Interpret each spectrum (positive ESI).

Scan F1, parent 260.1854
Big peaks (above 25% of base peak): 260.1853 [precursor]. Mid-size peaks (5-25%): 85.0283 [C4H5O2+] 201.1126 [C10H17O4+ loss of C3H9N]. Small peaks (below 5%): 98.9749 99.0798 [C6H11O+] 144.0895 145.1051 158.0124 158.9938 177.0079 195.0002 205.9717 219.0128 237.0420.
ID: Composition C13H26NO4+; not identified further. Eluted at 256 s.

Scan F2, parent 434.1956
Big peaks (above 25% of base peak): 159.0833 [C8H15OS+] 287.1417 [C13H23N2O3S+] 305.1536 [C13H25N2O4S+] 434.1965 [precursor]. Mid-size peaks (5-25%): 127.1115 [C8H15O+] 162.0201 179.0470 202.1262 [C10H20NOS+] 288.1380 [C12H22N3O3S+] 359.1607 [C16H27N2O5S+ loss of C2H5NO2]. Small peaks (below 5%): 160.0891 203.1246 305.1158 [C12H21N2O5S+] 308.0898 [C10H18N3O6S+].
ID: C18H32N3O7S+; most likely C18H31N3O7S as [M+H]+. No structure assigned. Eluted at 284 s.
Structure candidates for C18H31N3O7S [M+H]+, most likely first: CCCCCC(=O)CCSCC(NC(=O)CCC(N)C(=O)O)C(=O)NCC(=O)O (in silico) 19% | not listed 81%

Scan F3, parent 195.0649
Big peaks (above 25% of base peak): 149.0229 [C8H5O3+ loss of C2H6O]. Mid-size peaks (5-25%): 93.9897 132.9568 155.9762 177.0546 [C10H9O3+ loss of H2O] 195.0638 [precursor]. Small peaks (below 5%): 89.0577 117.9005 120.0817 125.0222 [C6H5O3+ loss of C4H6O] 135.0435 150.0251 162.0048 164.1046.
ID: C10H11O4+; most likely C10H10O4 as [M+H]+. No structure assigned. Eluted at 295 s.
Structure candidates for C10H10O4 [M+H]+, most likely first: Monoethyl phthalate, CCOC(=O)c1ccccc1C(=O)O 32% | not listed 68%

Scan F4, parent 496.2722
Big peaks (above 25% of base peak): 126.0220 [C2H8NO3S+] 478.2616 [C26H40NO5S+ loss of H2O] 496.2734 [precursor]. Mid-size peaks (5-25%): 157.1011 [C12H13+] 159.1167 [C12H15+] 197.1338 208.0642 [C7H14NO4S+] 335.2379 336.2408 353.2497 [C21H37O2S+] 371.2586 460.2545 461.2573 479.2635.
ID: Composition C26H42NO6S+; not identified further. Eluted at 308 s.

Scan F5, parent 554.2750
Big peaks (above 25% of base peak): 148.0035 518.2549 536.2643 [C26H43NNaO7S+ loss of H2O] 554.2734 [precursor]. Mid-size peaks (5-25%): 126.0261 393.2348 394.2448 [C18H36NO8+] 411.2484 412.2498 429.2619 511.0087 519.2491 531.5114 537.2713 [C26H44NNaO7S+•].
ID: C26H45NNaO8S+; most likely C26H45NO8S as [M+Na]+. No structure assigned. Eluted at 309 s.

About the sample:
Sample origin: Mus musculus
Instrument: maXis
Preparation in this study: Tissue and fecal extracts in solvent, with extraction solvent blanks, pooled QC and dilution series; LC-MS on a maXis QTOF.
Data set: CalTech murine model autism study
MassIVE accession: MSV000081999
